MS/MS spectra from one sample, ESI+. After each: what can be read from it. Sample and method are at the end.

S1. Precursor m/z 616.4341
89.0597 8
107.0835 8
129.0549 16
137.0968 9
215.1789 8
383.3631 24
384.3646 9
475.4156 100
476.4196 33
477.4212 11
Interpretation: Ion formula C33H63NO7P+; adduct and structure open. Likely class: Glycerophospholipids. Retention time: 383 s.
Annotated peaks: 129.0549 C6H9O3+ | 137.0968 C9H13O+ | 215.1789 C16H23+ | 475.4156 C31H55O3+

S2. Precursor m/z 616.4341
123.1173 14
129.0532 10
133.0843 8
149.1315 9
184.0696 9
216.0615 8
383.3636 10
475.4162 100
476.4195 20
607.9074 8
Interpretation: Ion formula C33H63NO7P+; adduct and structure open. Likely class: Glycerophospholipids. Retention time: 386 s.
Annotated peaks: 123.1173 C9H15+ | 149.1315 C11H17+ | 475.4162 C31H55O3+

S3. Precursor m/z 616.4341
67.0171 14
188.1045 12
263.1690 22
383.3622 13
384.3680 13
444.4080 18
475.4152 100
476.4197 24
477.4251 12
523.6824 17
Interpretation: Ion formula C33H63NO7P+; adduct and structure open. Likely class: Glycerophospholipids. Retention time: 405 s.
Annotated peaks: 67.0171 C4H3O+ | 475.4152 C31H55O3+

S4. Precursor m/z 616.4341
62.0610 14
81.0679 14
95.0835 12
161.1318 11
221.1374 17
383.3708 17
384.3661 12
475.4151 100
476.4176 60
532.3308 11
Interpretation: C33H63NO7P+; most likely C33H62NO7P as [M+H]+. No structure assigned. Likely class: Glycerophospholipids. Retention time: 413 s.
Annotated peaks: 62.0610 C2H8NO+ | 161.1318 C12H17+ | 475.4151 C31H55O3+

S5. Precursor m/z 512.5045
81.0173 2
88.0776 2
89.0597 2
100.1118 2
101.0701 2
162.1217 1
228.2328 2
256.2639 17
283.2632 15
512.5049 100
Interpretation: Ion formula C32H66NO3+; adduct and structure open. Likely class: Fatty Acyls. Retention time: 449 s.
Candidates for C32H65NO3 [M+H]+, with the chance of each: 2-[dodecyl(2-hydroxyethyl)amino]ethyl hexadecanoate, CCCCCCCCCCCCCCCC(=O)OCCN(CCO)CCCCCCCCCCCC: 0.14 | other: 0.86
Annotated peaks: 100.1118 C6H14N+ | 228.2328 C14H30NO+ | 256.2639 C16H34NO+ | 283.2632 C18H35O2+ | 512.5049 C32H66NO3+ precursor

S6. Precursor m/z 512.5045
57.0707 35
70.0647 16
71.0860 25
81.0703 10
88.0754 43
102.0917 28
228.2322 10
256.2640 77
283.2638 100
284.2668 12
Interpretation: Ion formula C32H66NO3+; adduct and structure open. Likely class: Fatty Acyls. Retention time: 450 s.
Annotated peaks: 57.0707 C4H9+ | 71.0860 C5H11+ | 81.0703 C6H9+ | 228.2322 C14H30NO+ | 256.2640 C16H34NO+ | 283.2638 C18H35O2+

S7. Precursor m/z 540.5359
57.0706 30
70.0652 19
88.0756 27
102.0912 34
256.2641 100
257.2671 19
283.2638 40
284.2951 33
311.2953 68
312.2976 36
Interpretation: Ion formula C34H70NO3+; adduct and structure open. Retention time: 486 s.
Annotated peaks: 57.0706 C4H9+ | 70.0652 C4H8N+ | 88.0756 C4H10NO+ | 102.0912 C5H12NO+ | 256.2641 C16H34NO+ | 283.2638 C18H35O2+ | 284.2951 C18H38NO+ | 311.2953 C20H39O2+

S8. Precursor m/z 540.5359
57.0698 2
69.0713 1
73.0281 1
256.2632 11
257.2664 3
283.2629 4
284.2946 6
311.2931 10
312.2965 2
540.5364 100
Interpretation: Ion formula C34H70NO3+; adduct and structure open. Retention time: 487 s.
Annotated peaks: 57.0698 C4H9+ | 73.0281 C3H5O2+ | 256.2632 C16H34NO+ | 283.2629 C18H35O2+ | 284.2946 C18H38NO+ | 311.2931 C20H39O2+ | 540.5364 C34H70NO3+ precursor

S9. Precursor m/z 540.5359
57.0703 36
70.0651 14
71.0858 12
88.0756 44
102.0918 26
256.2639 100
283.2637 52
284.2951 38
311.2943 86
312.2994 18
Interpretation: Ion formula C34H70NO3+; adduct and structure open. Likely class: Fatty Acyls. Retention time: 488 s.
Annotated peaks: 57.0703 C4H9+ | 70.0651 C4H8N+ | 71.0858 C5H11+ | 88.0756 C4H10NO+ | 102.0918 C5H12NO+ | 256.2639 C16H34NO+ | 283.2637 C18H35O2+ | 284.2951 C18H38NO+ | 311.2943 C20H39O2+

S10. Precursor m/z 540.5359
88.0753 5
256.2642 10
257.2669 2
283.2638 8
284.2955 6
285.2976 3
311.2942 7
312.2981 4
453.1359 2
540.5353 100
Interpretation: Ion formula C34H70NO3+; adduct and structure open. Retention time: 492 s.
Annotated peaks: 88.0753 C4H10NO+ | 256.2642 C16H34NO+ | 283.2638 C18H35O2+ | 284.2955 C18H38NO+ | 311.2942 C20H39O2+ | 540.5353 C34H70NO3+ precursor

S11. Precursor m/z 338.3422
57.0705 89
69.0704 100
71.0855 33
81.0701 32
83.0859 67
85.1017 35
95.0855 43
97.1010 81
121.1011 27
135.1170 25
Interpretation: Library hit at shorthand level: FA 22:1 amide | C22H43NO | [M+H]+. The chain is known only by its carbons and double bonds. (fatty acid amide). Retention time: 533 s.
Annotated peaks: 57.0705 C4H9+ | 69.0704 C5H9+ | 71.0855 C5H11+ | 81.0701 C6H9+ | 83.0859 C6H11+ | 85.1017 C6H13+ | 95.0855 C7H11+ | 97.1010 C7H13+ | 121.1011 C9H13+ | 135.1170 C10H15+

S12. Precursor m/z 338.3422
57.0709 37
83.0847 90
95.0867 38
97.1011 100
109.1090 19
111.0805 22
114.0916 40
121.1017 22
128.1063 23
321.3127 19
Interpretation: Ion formula C22H44NO+; adduct and structure open. Retention time: 538 s.
Annotated peaks: 83.0847 C6H11+ | 97.1011 C7H13+ | 111.0805 C7H11O+ | 114.0916 C6H12NO+ | 121.1017 C9H13+ | 128.1063 C7H14NO+

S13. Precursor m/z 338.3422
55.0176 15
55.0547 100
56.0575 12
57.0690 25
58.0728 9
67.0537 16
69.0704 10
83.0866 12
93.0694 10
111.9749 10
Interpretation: Ion formula C22H44NO+; adduct and structure open. Likely class: Fatty Acyls. Retention time: 550 s.
Annotated peaks: 55.0176 C3H3O+ | 55.0547 C4H7+ | 57.0690 C4H9+ | 67.0537 C5H7+ | 69.0704 C5H9+ | 93.0694 C7H9+

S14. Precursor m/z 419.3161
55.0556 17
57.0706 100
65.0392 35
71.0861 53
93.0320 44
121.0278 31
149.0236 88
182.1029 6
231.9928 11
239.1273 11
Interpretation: [M+H]+ of Diisononyl phthalate (C26H42O4); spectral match. CC(C)CCCCCCOC(=O)c1ccccc1C(=O)OCCCCCCC(C)C Stereochemistry is not determined. Class: Benzenoids / Benzene and substituted derivatives. Retention time: 560 s.
Annotated peaks: 57.0706 C4H9+ | 65.0392 C5H5+ | 71.0861 C5H11+ | 121.0278 C7H5O2+ | 149.0236 C8H5O3+

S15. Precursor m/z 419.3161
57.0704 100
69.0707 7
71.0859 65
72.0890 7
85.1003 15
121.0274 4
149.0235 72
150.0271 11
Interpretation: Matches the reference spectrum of Diisononyl phthalate. Formula C26H42O4, ion [M+H]+, structure CC(C)CCCCCCOC(=O)c1ccccc1C(=O)OCCCCCCC(C)C. Regioisomers cannot be ruled out by MS2. Compound class: Benzene and substituted derivatives. Retention time: 563 s.
Annotated peaks: 57.0704 C4H9+ | 71.0859 C5H11+ | 85.1003 C6H13+ | 121.0274 C7H5O2+ | 149.0235 C8H5O3+

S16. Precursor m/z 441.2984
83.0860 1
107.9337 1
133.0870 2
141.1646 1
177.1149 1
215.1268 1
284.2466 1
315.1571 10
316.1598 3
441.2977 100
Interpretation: Ion formula C26H42NaO4+; adduct and structure open. Likely class: Benzene and substituted derivatives. Retention time: 578 s.
Candidates for C26H42O4 [M+Na]+, with the chance of each: Diisononyl phthalate, CC(C)CCCCCCOC(=O)c1ccccc1C(=O)OCCCCCCC(C)C: 0.29 | bis(2-ethylheptyl) benzene-1,2-dicarboxylate, CCCCCC(CC)COC(=O)c1ccccc1C(=O)OCC(CC)CCCCC: 0.08 | bis(2,5-dimethylheptyl) benzene-1,2-dicarboxylate, CCC(C)CCC(C)COC(=O)c1ccccc1C(=O)OCC(C)CCC(C)CC: 0.07 | bis(2-methyloctyl) benzene-1,2-dicarboxylate, CCCCCCC(C)COC(=O)c1ccccc1C(=O)OCC(C)CCCCCC: 0.06 | CCCCC(CC)CCOC(=O)c1ccccc1C(=O)OCC(C)CCC(C)CC: 0.04 | other: 0.46
Annotated peaks: 83.0860 C6H11+ | 141.1646 C10H21+ | 215.1268 C11H19O4+ | 315.1571 C17H24NaO4+ | 441.2977 C26H42NaO4+ precursor

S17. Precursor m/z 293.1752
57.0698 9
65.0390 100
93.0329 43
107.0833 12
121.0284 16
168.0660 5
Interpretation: C17H25O4+; most likely C17H24O4 as [M+H]+. No structure assigned. Likely class: Benzene and substituted derivatives. Retention time: 579 s.
Annotated peaks: 57.0698 C4H9+ | 65.0390 C5H5+ | 93.0329 C6H5O+ | 121.0284 C7H5O2+

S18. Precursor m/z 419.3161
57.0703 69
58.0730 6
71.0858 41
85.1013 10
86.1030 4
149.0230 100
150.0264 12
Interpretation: [M+H]+, C26H42O4, CC(C)CCCCCCOC(=O)c1ccccc1C(=O)OCCCCCCC(C)C, Diisononyl phthalate [level 2] The isomer Maxacalcitol (C=C1C(=CC=C2CCCC3(C)C2CCC3C(C)OCCC(C)(C)O)CC(O)CC1O) fits about as well. Class: Benzenoids / Benzene and substituted derivatives. Retention time: 608 s.
Annotated peaks: 57.0703 C4H9+ | 71.0858 C5H11+ | 85.1013 C6H13+ | 149.0230 C8H5O3+

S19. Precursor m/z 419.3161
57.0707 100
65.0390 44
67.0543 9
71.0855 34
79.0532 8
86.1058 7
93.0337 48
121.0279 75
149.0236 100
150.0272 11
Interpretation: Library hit: Diisononyl phthalate; C26H42O4; [M+H]+; C(CCCOC(=O)c1ccccc1C(=O)OCCCCCCC(C)C)CCC(C)C. Regioisomers cannot be ruled out by MS2. Class: Benzenoids / Benzene and substituted derivatives. Retention time: 608 s.
Annotated peaks: 57.0707 C4H9+ | 65.0390 C5H5+ | 71.0855 C5H11+ | 93.0337 C6H5O+ | 121.0279 C7H5O2+ | 149.0236 C8H5O3+

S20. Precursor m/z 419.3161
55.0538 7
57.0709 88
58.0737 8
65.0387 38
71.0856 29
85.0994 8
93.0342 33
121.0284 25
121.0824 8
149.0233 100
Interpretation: Neutral formula C26H42O4 ([M+H]+); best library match Diisononyl phthalate, SMILES CC(C)CCCCCCOC(=O)c1ccccc1C(=O)OCCCCCCC(C)C. Regioisomers cannot be ruled out by MS2. Class: Benzenoids > Benzene and substituted derivatives. Retention time: 612 s.
Annotated peaks: 65.0387 C5H5+ | 71.0856 C5H11+ | 93.0342 C6H5O+ | 121.0284 C7H5O2+ | 149.0233 C8H5O3+

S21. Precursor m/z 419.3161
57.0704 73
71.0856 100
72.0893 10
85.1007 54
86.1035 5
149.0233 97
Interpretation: [M+H]+ of Diisononyl phthalate (C26H42O4); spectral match. CC(C)CCCCCCOC(=O)c1ccccc1C(=O)OCCCCCCC(C)C Could also be Maxacalcitol (C=C1C(=CC=C2CCCC3(C)C2CCC3C(C)OCCC(C)(C)O)CC(O)CC1O). (Benzenoids / Benzene and substituted derivatives). Retention time: 614 s.
Annotated peaks: 57.0704 C4H9+ | 71.0856 C5H11+ | 85.1007 C6H13+ | 149.0233 C8H5O3+

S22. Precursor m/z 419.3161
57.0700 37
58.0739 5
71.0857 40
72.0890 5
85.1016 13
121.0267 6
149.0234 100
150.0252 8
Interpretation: [M+H]+, C26H42O4, CC(C)CCCCCCOC(=O)c1ccccc1C(=O)OCCCCCCC(C)C, Diisononyl phthalate [level 2] Regioisomers cannot be ruled out by MS2. Compound class: Benzenoids / Benzene and substituted derivatives. Retention time: 615 s.
Annotated peaks: 57.0700 C4H9+ | 71.0857 C5H11+ | 85.1016 C6H13+ | 149.0234 C8H5O3+

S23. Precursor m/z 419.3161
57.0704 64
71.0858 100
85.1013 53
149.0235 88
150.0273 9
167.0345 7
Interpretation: Precursor ion composition C26H43O4+; no structure assigned. Retention time: 616 s.
Annotated peaks: 57.0704 C4H9+ | 71.0858 C5H11+ | 85.1013 C6H13+ | 149.0235 C8H5O3+ | 167.0345 C8H7O4+

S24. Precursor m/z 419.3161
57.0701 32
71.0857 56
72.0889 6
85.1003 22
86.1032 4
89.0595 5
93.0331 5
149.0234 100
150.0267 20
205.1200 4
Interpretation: [M+H]+ of Diisononyl phthalate (C26H42O4); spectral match. O=C(OCCCCCCC(C)C)c1ccccc1C(=O)OCCCCCCC(C)C Isomers are not excluded. Belongs to Benzene and substituted derivatives. Retention time: 617 s.
Annotated peaks: 57.0701 C4H9+ | 71.0857 C5H11+ | 85.1003 C6H13+ | 149.0234 C8H5O3+

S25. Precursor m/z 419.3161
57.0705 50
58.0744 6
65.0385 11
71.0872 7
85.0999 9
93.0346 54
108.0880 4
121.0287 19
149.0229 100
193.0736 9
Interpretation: Level 2: Diisononyl phthalate | C26H42O4 | [M+H]+ | CC(C)CCCCCCOC(=O)c1ccccc1C(=O)OCCCCCCC(C)C No standard was run, so an isomer is possible. Compound class: Benzenoids / Benzene and substituted derivatives. Retention time: 619 s.
Annotated peaks: 57.0705 C4H9+ | 65.0385 C5H5+ | 121.0287 C7H5O2+ | 149.0229 C8H5O3+

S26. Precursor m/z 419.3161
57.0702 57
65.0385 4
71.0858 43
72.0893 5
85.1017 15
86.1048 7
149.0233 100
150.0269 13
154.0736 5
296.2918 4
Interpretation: Neutral formula C26H42O4 ([M+H]+); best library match Diisononyl phthalate, SMILES O(CCCCCCC(C)C)C(=O)c1ccccc1C(=O)OCCCCCCC(C)C. Could also be Maxacalcitol (C=C1C(=CC=C2CCCC3(C)C2CCC3C(C)OCCC(C)(C)O)CC(O)CC1O). (Benzenoids > Benzene and substituted derivatives). Retention time: 620 s.
Annotated peaks: 57.0702 C4H9+ | 65.0385 C5H5+ | 71.0858 C5H11+ | 85.1017 C6H13+ | 149.0233 C8H5O3+

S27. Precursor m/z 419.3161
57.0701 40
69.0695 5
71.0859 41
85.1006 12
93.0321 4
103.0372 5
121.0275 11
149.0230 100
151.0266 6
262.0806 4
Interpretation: Level 2: Diisononyl phthalate | C26H42O4 | [M+H]+ | C(CCCCCC(C)C)OC(=O)c1ccccc1C(=O)OCCCCCCC(C)C Regioisomers cannot be ruled out by MS2. Compound class: Benzenoids > Benzene and substituted derivatives. Retention time: 621 s.
Annotated peaks: 57.0701 C4H9+ | 71.0859 C5H11+ | 85.1006 C6H13+ | 121.0275 C7H5O2+ | 149.0230 C8H5O3+

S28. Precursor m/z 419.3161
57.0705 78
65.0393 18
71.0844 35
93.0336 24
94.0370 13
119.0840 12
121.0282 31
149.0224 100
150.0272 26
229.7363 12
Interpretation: C26H42O4, seen as [M+H]+. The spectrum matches Diisononyl phthalate, CC(C)CCCCCCOC(=O)c1ccccc1C(=O)OCCCCCCC(C)C (MSI level 2). No standard was run, so an isomer is possible. Compound class: Benzene and substituted derivatives. Retention time: 624 s.
Annotated peaks: 57.0705 C4H9+ | 65.0393 C5H5+ | 93.0336 C6H5O+ | 121.0282 C7H5O2+ | 149.0224 C8H5O3+

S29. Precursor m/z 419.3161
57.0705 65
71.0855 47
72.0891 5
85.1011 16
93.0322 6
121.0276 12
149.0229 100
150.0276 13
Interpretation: C26H42O4, seen as [M+H]+. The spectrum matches Diisononyl phthalate, CC(C)CCCCCCOC(=O)c1ccccc1C(=O)OCCCCCCC(C)C (MSI level 2). Stereochemistry is not determined. (Benzenoids > Benzene and substituted derivatives). Retention time: 625 s.
Annotated peaks: 57.0705 C4H9+ | 71.0855 C5H11+ | 85.1011 C6H13+ | 121.0276 C7H5O2+ | 149.0229 C8H5O3+

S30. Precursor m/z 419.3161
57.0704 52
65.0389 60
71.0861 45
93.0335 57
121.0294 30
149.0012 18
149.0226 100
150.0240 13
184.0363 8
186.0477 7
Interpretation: [M+H]+ of Diisononyl phthalate (C26H42O4); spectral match. CC(C)CCCCCCOC(=O)c1ccccc1C(=O)OCCCCCCC(C)C Stereochemistry is not determined. Class: Benzene and substituted derivatives. Retention time: 628 s.
Annotated peaks: 57.0704 C4H9+ | 65.0389 C5H5+ | 71.0861 C5H11+ | 93.0335 C6H5O+ | 149.0226 C8H5O3+

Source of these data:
Mass spectrometer: 6545 Q-TOF LC/MS
Run type: blank
Method: Agilent 6545 Q-TOF LC/MS
Study: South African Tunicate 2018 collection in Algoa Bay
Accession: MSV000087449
